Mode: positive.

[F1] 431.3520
TOP (> 60 %): 151.075 [C9H11O2+]
HIGH (25–60 %): 191.106 [C12H15O2+]
MID (5–25 %): 95.085 [C7H11+], 123.080 [C8H11O+], 177.091 [C11H13O2+], 205.122 [C13H17O2+]
LOW (≤ 5 %): 81.070, 83.086, 85.065, 97.101, 109.101, 111.044, 135.080, 163.112, 165.091, 173.096, 176.083, 203.106, 219.138, 413.341, 431.352 [C28H47O3+ (precursor)]
-> The ion is C28H47O3+. Likely class: Prenol lipids. Estimated probability 1.00. Elutes at 8.8 min.

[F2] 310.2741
TOP (> 60 %): 292.263 [C19H34NO+ loss of H2O]
MID (5–25 %): 96.044 [C5H6NO+], 110.060 [C6H8NO+], 264.268 [C18H34N+ loss of CH2O2], 310.274 [C19H36NO2+ (precursor)]
LOW (≤ 5 %): 70.065, 71.086, 79.054, 81.070, 83.085, 93.070, 94.065, 95.085, 97.101, 98.060, 107.086, 109.101, 121.101, 124.075, 135.116, 236.201, 268.209
-> The ion is C19H36NO2+. Estimated probability 1.00. Elutes at 8.8 min.

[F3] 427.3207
TOP (> 60 %): 151.075 [C9H11O2+]
HIGH (25–60 %): 149.096 [C10H13O+], 191.107 [C12H15O2+]
MID (5–25 %): 81.070 [C6H9+], 95.085 [C7H11+], 107.085 [C8H11+], 109.101 [C8H13+], 135.117 [C10H15+], 165.091 [C10H13O2+], 177.091 [C11H13O2+], 205.122 [C13H17O2+]
LOW (≤ 5 %): 93.070 [C7H9+], 121.101 [C9H13+], 123.080 [C8H11O+], 123.117, 133.102, 144.081, 149.132, 163.148, 173.096, 177.164 [C13H21+], 409.311
-> The ion is C28H43O3+. Likely class: Prenol lipids. Estimated probability 1.00. Elutes at 8.8 min.

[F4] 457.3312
TOP (> 60 %): 165.091 [C10H13O2+]
MID (5–25 %): 81.070 [C6H9+], 95.085 [C7H11+], 107.085 [C8H11+], 109.101 [C8H13+], 135.117 [C10H15+], 137.096 [C9H13O+], 149.096 [C10H13O+], 151.075 [C9H11O2+], 177.091 [C11H13O2+], 191.106 [C12H15O2+], 203.107 [C13H15O2+], 205.122 [C13H17O2+], 217.122 [C14H17O2+], 411.327 [C28H43O2+ loss of CH2O2], 439.319, 457.328 [C29H45O4+ (precursor)]
LOW (≤ 5 %): 93.070 [C7H9+], 121.101 [C9H13+], 147.117 [C11H15+], 189.091 [C12H13O2+], 421.309 [C29H41O2+ loss of 2 H2O]
-> The ion is C29H45O4+. Likely class: Prenol lipids. Estimated probability 1.00. Elutes at 8.8 min.

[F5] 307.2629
TOP (> 60 %): 81.070 [C6H9+], 83.086 [C6H11+], 95.085 [C7H11+], 109.101 [C8H13+]
HIGH (25–60 %): 93.070 [C7H9+], 97.101 [C7H13+], 107.085 [C8H11+], 121.101 [C9H13+], 123.117 [C9H15+], 135.117 [C10H15+], 149.132 [C11H17+], 163.148 [C12H19+], 289.252 [C20H33O+ loss of H2O], 307.263 [C20H35O2+ (precursor)]
MID (5–25 %): 71.086 [C5H11+], 79.054 [C6H7+], 119.085 [C9H11+], 137.096 [C9H13O+], 147.117 [C11H15+], 189.164 [C14H21+], 261.258 [C19H33+ loss of CH2O2], 271.242 [C20H31+ loss of 2 H2O]
-> The ion is C20H35O2+. Estimated probability 1.00. Elutes at 8.9 min.

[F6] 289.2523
TOP (> 60 %): 95.085 [C7H11+], 289.252 [C20H33O+ (precursor)]
HIGH (25–60 %): 81.070 [C6H9+], 105.070 [C8H9+], 109.101 [C8H13+], 121.101 [C9H13+], 123.117 [C9H15+], 137.096 [C9H13O+]
MID (5–25 %): 83.086 [C6H11+], 93.070 [C7H9+], 107.085 [C8H11+], 119.086 [C9H11+], 133.101 [C10H13+], 135.117 [C10H15+], 147.117 [C11H15+], 149.132 [C11H17+], 161.132 [C12H17+], 163.148 [C12H19+], 165.127 [C11H17O+], 175.148 [C13H19+], 201.163 [C15H21+ loss of C5H12O], 271.242 [C20H31+ loss of H2O]
-> The ion is C20H33O+. Estimated probability 1.00. Elutes at 8.9 min.

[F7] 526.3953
TOP (> 60 %): 103.039 [C4H7O3+]
HIGH (25–60 %): 71.086 [C5H11+], 85.101 [C6H13+], 89.060 [C4H9O2+], 103.075 [C5H11O2+], 341.305, 508.265
MID (5–25 %): 73.065 [C4H9O+], 87.044 [C4H7O2+], 88.040, 99.117 [C7H15+], 104.107, 131.070 [C6H11O3+], 133.086 [C6H13O3+], 147.065 [C6H11O4+], 147.102 [C7H15O3+], 155.011, 155.997, 184.074, 218.183, 235.119, 301.273 [C18H37O3+]
-> Ion C26H56NO9+, likely [M+NH4]+ of C26H52O9; structure open. Likely class: Carboxylic acids and derivatives. Estimated probability 0.93. Elutes at 8.9 min.
Ranked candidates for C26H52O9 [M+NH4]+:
CCCCCCCCCCCCOCCOCCOCCOCCOCCOCCOCC(=O)O (24%)
none of these (76%)

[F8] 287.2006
TOP (> 60 %): 151.075 [C9H11O2+], 191.107 [C12H15O2+ loss of C7H12]
HIGH (25–60 %): 177.091 [C11H13O2+], 287.200 [C19H27O2+ (precursor)]
MID (5–25 %): 81.070 [C6H9+], 93.070 [C7H9+], 95.085 [C7H11+], 107.085 [C8H11+], 123.117 [C9H15+], 135.080 [C9H11O+], 149.133 [C11H17+], 259.169 [C17H23O2+ loss of C2H4]
LOW (≤ 5 %): 79.054, 121.101, 123.080 [C8H11O+], 145.101, 149.096, 163.076, 163.112 [C11H15O+], 165.091, 173.097 [C12H13O+], 176.083
-> The ion is C19H27O2+. Estimated probability 0.99. Elutes at 9.0 min.

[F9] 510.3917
TOP (> 60 %): 104.107 [C5H14NO+]
MID (5–25 %): 86.097 [C5H12N+], 125.000 [C2H6O4P+], 184.074 [C5H15NO4P+], 510.391 [C26H57NO6P+ (precursor)]
LOW (≤ 5 %): 71.073, 75.044 [C3H7O2+], 98.984, 488.222
-> Lipid LPC O-18:0 (C26H56NO6P, [M+H]+), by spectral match. (ether lysophosphatidylcholine). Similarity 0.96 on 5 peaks. Elutes at 9.0 min.

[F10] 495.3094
TOP (> 60 %): 341.305 [C21H41O3+]
HIGH (25–60 %): 98.984 [H4O4P+], 155.010 [C3H8O5P+], 431.247, 449.257
MID (5–25 %): 71.086 [C5H11+], 81.070 [C6H9+], 83.086 [C6H11+], 85.101 [C6H13+], 95.085 [C7H11+], 97.101 [C7H13+], 109.101 [C8H13+], 149.096 [C10H13O+], 477.296 [C24H46O7P+ loss of H2O]
LOW (≤ 5 %): 123.117, 137.000 [C3H6O4P+], 150.099, 165.090, 211.038, 267.268, 413.237, 454.263
-> The ion is C24H48O8P+. Estimated probability 0.93. Elutes at 9.0 min.

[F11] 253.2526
TOP (> 60 %): 71.086 [C5H11+], 99.080 [C6H11O+]
HIGH (25–60 %): 81.070 [C6H9+], 83.086 [C6H11+], 95.085 [C7H11+], 109.101 [C8H13+], 253.253 [C17H33O+ (precursor)]
MID (5–25 %): 71.049 [C4H7O+], 85.065 [C5H9O+], 85.101 [C6H13+], 97.101 [C7H13+], 113.096 [C7H13O+], 115.112 [C7H15O+], 123.117 [C9H15+], 127.112 [C8H15O+], 137.132 [C10H17+], 151.148 [C11H19+], 165.165, 235.242 [C17H31+ loss of H2O]
LOW (≤ 5 %): 101.096, 111.117 [C8H15+], 141.127 [C9H17O+]
-> The ion is C17H33O+. Estimated probability 1.00. Elutes at 9.0 min.

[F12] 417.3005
TOP (> 60 %): 137.060 [C8H9O2+]
MID (5–25 %): 81.070 [C6H9+], 95.085 [C7H11+], 163.075 [C10H11O2+], 165.091 [C10H13O2+], 177.091 [C11H13O2+], 191.106 [C12H15O2+], 203.106 [C13H15O2+], 207.102 [C12H15O3+]
LOW (≤ 5 %): 79.054, 83.086 [C6H11+], 93.070, 97.101, 107.085, 109.065, 109.101, 123.116, 149.096, 151.075, 189.091, 217.122, 399.329
-> Best ion formula, uncertain: C26H41O4+. Estimated probability 0.76. Elutes at 9.1 min.

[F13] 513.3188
TOP (> 60 %): 341.305 [C21H41O3+]
MID (5–25 %): 71.086 [C5H11+], 81.070 [C6H9+], 85.101 [C6H13+], 95.085 [C7H11+], 98.984 [H4O4P+], 109.101 [C8H13+], 155.011 [C3H8O5P+], 477.298 [C24H46O7P+ loss of 2 H2O]
LOW (≤ 5 %): 83.086 [C6H11+], 104.107, 440.050, 493.375
-> Lipid LPG 18:0 (C24H49O9P, [M+H]+); chains and positions are not fixed. Estimated probability 0.91. Elutes at 9.1 min.

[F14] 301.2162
TOP (> 60 %): 165.091 [C10H13O2+], 205.122 [C13H17O2+ loss of C7H12]
HIGH (25–60 %): 71.086 [C5H11+], 81.070 [C6H9+], 95.086 [C7H11+], 149.132 [C11H17+], 301.216 [C20H29O2+ (precursor)]
MID (5–25 %): 72.089, 79.054 [C6H7+], 82.073, 83.086 [C6H11+], 93.070 [C7H9+], 96.089, 97.101 [C7H13+], 107.086 [C8H11+], 109.101 [C8H13+], 121.101 [C9H13+], 123.117 [C9H15+], 141.127 [C9H17O+], 142.131, 191.106 [C12H15O2+], 246.229
-> The ion is C20H29O2+. Estimated probability 0.98. Elutes at 9.1 min.

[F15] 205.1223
TOP (> 60 %): 205.122 [C13H17O2+ (precursor)]
HIGH (25–60 %): 190.099 [C12H14O2+•]
MID (5–25 %): 113.964, 135.080 [C9H11O+ loss of C4H6O], 149.096 [C10H13O+ loss of C3H4O], 159.117 [C12H15+ loss of CH2O2], 175.075 [C11H11O2+ loss of C2H6], 177.127 [C12H17O+ loss of CO], 187.112 [C13H15O+ loss of H2O]
LOW (≤ 5 %): 93.070 [C7H9+], 107.085 [C8H11+ loss of C5H6O2], 119.086 [C9H11+ loss of C4H6O2], 121.101 [C9H13+ loss of C4H4O2], 125.059 [C7H9O2+ loss of C6H8], 131.974, 136.088, 144.093, 161.096 [C11H13O+ loss of C2H4O], 163.075 [C10H11O2+ loss of C3H6], 163.112 [C11H15O+ loss of C2H2O], 172.088 [C12H12O+•], 177.092 [C11H13O2+ loss of C2H4]
-> The ion is C13H17O2+. Estimated probability 1.00. Elutes at 9.1 min.

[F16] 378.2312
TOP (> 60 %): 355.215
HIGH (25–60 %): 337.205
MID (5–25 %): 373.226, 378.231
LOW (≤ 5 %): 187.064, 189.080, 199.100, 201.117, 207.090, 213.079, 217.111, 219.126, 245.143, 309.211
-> Unassigned. Elutes at 9.1 min.

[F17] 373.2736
TOP (> 60 %): 137.060 [C8H9O2+], 177.091 [C11H13O2+]
HIGH (25–60 %): 163.075 [C10H11O2+], 191.106 [C12H15O2+]
MID (5–25 %): 81.070 [C6H9+], 93.069 [C7H9+], 95.086 [C7H11+], 105.070 [C8H9+], 107.086 [C8H11+], 109.065 [C7H9O+], 109.101 [C8H13+], 121.065 [C8H9O+], 147.081 [C10H11O+], 149.096 [C10H13O+], 161.096 [C11H13O+], 175.112 [C12H15O+], 215.179 [C16H23+], 309.256 [C23H33+ loss of CH2O2 + H2O], 337.253 [C24H33O+ loss of 2 H2O], 355.263 [C24H35O2+ loss of H2O], 373.273 [C24H37O3+ (precursor)]
LOW (≤ 5 %): 121.101 [C9H13+]
-> The ion is C24H37O3+. Estimated probability 1.00. Elutes at 9.1 min.

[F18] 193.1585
TOP (> 60 %): 95.085 [C7H11+ loss of C6H10O], 175.148 [C13H19+ loss of H2O], 193.159 [C13H21O+ (precursor)]
HIGH (25–60 %): 81.070 [C6H9+], 93.070 [C7H9+], 105.070 [C8H9+ loss of C5H12O], 107.086 [C8H11+ loss of C5H10O], 109.101 [C8H13+ loss of C5H8O], 119.086 [C9H11+ loss of C4H10O], 133.101 [C10H13+ loss of C3H8O]
MID (5–25 %): 79.054 [C6H7+], 85.065 [C5H9O+], 91.054 [C7H7+], 97.065 [C6H9O+ loss of C7H12], 99.080 [C6H11O+ loss of C7H10], 111.080 [C7H11O+ loss of C6H10], 121.101 [C9H13+ loss of C4H8O], 123.080 [C8H11O+ loss of C5H10], 135.117 [C10H15+ loss of C3H6O], 137.096 [C9H13O+ loss of C4H8], 147.117 [C11H15+ loss of C2H6O], 149.132 [C11H17+ loss of C2H4O]
-> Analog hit: 12-Hydroxy lauric acid | O=C(O)CCCCCCCCCCCO | [M+H-2H2O]+ | delta +12.0000 | +C. That gives C13H21O+. The link is tentative. Elutes at 9.1 min.

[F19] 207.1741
TOP (> 60 %): 95.085 [C7H11+], 115.964, 189.164 [C14H21+ loss of H2O], 207.174 [C14H23O+ (precursor)]
HIGH (25–60 %): 81.070 [C6H9+], 93.070 [C7H9+], 105.070 [C8H9+], 107.085 [C8H11+], 109.101 [C8H13+ loss of C6H10O], 119.085 [C9H11+ loss of C5H12O], 121.101 [C9H13+ loss of C5H10O], 133.101 [C10H13+ loss of C4H10O], 147.117 [C11H15+ loss of C3H8O]
MID (5–25 %): 79.054 [C6H7+], 91.054 [C7H7+], 116.972, 123.117 [C9H15+ loss of C5H8O], 133.975, 135.117 [C10H15+ loss of C4H8O], 149.132 [C11H17+ loss of C3H6O], 161.132 [C12H17+ loss of C2H6O], 163.148 [C12H19+ loss of C2H4O]
-> The ion is C14H23O+. Estimated probability 1.00. Elutes at 9.2 min.

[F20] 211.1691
TOP (> 60 %): 95.086 [C7H11+], 175.148 [C13H19+ loss of 2 H2O]
HIGH (25–60 %): 81.070 [C6H9+], 83.086 [C6H11+], 93.070 [C7H9+], 97.101 [C7H13+], 109.101 [C8H13+], 119.085, 133.101 [C10H13+ loss of C3H10O2], 151.148 [C11H19+ loss of C2H4O2], 193.159 [C13H21O+ loss of H2O]
MID (5–25 %): 79.054 [C6H7+], 91.054 [C7H7+], 97.065 [C6H9O+], 105.070 [C8H9+], 107.086 [C8H11+], 121.101 [C9H13+ loss of C4H10O2], 123.080 [C8H11O+ loss of C5H12O], 135.117 [C10H15+ loss of C3H8O2], 137.096 [C9H13O+ loss of C4H10O], 147.117 [C11H15+ loss of C2H8O2], 149.132 [C11H17+ loss of C2H6O2]
-> Level 3: related to the [M+H-H2O]+ ion of 3-hydroxylauric acid, CCCCCCCCCC(O)CC(=O)O, with +C (+12.0000 Da). That gives C13H23O2+. The formula is firmer than the structure. Elutes at 9.2 min.

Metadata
Listed for the study as a whole: Homo sapiens, Solanum lycopersicum
MS platform: Q Exactive
Preparation in this study: Extraction in 70/30 MeOH/water, Oasis HLB SPE, resuspended with amitriptyline internal standard. UHPLC Kinetex C18 or C18 polar column, water/acetonitrile with formic acid, Q Exactive positive mode, data-dependent MS2.
Sample: material: mixture of extracts; extract: 70/30 methanol/water, SPE; group: mixture percent fecal 1_fecal 2_tomato_serum: 0_75_0_25; method: C18-polar chromatography, positive mode, Q Exactive
Data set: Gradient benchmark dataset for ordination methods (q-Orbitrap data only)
Keywords: non-targeted LC-MS/MS, metabolomics, Benchmarking dataset, Gradient benchmarking dataset
